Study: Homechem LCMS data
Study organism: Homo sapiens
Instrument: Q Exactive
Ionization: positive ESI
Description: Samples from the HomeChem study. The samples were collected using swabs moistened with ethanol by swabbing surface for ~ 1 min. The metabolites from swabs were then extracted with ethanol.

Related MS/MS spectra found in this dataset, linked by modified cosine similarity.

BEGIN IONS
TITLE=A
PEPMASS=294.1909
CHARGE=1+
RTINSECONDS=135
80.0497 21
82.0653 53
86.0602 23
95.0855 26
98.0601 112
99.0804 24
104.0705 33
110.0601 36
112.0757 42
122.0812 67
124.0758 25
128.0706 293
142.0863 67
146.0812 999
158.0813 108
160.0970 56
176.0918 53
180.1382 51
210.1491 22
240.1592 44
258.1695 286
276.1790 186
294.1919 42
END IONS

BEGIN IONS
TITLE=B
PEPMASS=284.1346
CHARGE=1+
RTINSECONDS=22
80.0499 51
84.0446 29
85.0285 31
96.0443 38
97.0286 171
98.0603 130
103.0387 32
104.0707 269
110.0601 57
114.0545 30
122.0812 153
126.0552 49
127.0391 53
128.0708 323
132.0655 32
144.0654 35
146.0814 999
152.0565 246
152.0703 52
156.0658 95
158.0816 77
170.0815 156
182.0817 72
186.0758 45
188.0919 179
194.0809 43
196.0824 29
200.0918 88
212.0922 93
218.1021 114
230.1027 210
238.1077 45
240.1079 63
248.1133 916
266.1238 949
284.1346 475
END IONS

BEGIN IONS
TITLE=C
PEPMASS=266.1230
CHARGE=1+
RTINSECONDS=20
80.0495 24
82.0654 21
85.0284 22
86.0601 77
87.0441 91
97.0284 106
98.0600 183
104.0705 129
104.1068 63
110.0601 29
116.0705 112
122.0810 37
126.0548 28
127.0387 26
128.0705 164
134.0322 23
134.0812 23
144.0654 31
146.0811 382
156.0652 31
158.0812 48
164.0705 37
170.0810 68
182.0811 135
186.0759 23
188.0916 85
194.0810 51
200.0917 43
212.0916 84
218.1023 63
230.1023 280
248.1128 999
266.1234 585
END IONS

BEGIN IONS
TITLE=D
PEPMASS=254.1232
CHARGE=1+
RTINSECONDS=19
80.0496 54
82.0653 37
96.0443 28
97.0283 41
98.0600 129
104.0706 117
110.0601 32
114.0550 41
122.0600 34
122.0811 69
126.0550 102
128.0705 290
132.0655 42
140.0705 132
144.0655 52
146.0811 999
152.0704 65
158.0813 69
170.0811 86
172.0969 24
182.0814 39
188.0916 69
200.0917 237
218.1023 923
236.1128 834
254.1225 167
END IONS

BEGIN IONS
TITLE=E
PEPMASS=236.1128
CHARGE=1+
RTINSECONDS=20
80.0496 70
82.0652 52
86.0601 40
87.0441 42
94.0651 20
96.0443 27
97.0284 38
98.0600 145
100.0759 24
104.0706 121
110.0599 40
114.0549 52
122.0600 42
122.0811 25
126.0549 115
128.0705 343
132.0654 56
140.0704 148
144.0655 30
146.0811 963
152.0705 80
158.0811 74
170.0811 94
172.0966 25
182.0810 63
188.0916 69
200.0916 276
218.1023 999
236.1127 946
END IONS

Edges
D to B: +30.0114, +CH2O
E to D: +18.0104, +H2O
D to C: +11.9998, +C
E to A: +58.0781, +C4H10

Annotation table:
D: [M+H]+ of C9H19NO7; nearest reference O=CC(NCC(O)CO)C(O)C(O)C(O)CO, or a close isomer. Could also be CC(NC(C=O)C(O)C(O)C(O)CO)C(O)O.
B: [M+H]+ of C10H21NO8; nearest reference O=CC(NCC(O)C(O)CO)C(O)C(O)C(O)CO, or a close isomer.
E: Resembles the [M+H]+ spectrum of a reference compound (CC(NC(C=O)C(O)C(O)C(O)CO)C(O)O, m/z 254.1234); the precursor differs by -H2O. Ion formula C9H18NO6+. The scaffold is a hypothesis. Co-elutes with D, which gives this ion as a fragment: possibly formed in the source.
C: Main product ions: 248.1128 C10H18NO6+, 230.1023 C10H16NO5+, 146.0811 C6H12NO3+, 98.0600 C5H8NO+. Level 3: related to the [M+H]+ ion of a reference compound, O=CC(NCC(O)C(O)CO)C(O)C(O)C(O)CO, with -H2O (-18.0106 Da). Ion formula C10H20NO7+. Likely change: water lost: an anhydro form, or an in-source dehydration ion of the same compound. The link is tentative.
A: Ion formula C13H28NO6+; adduct and structure open.
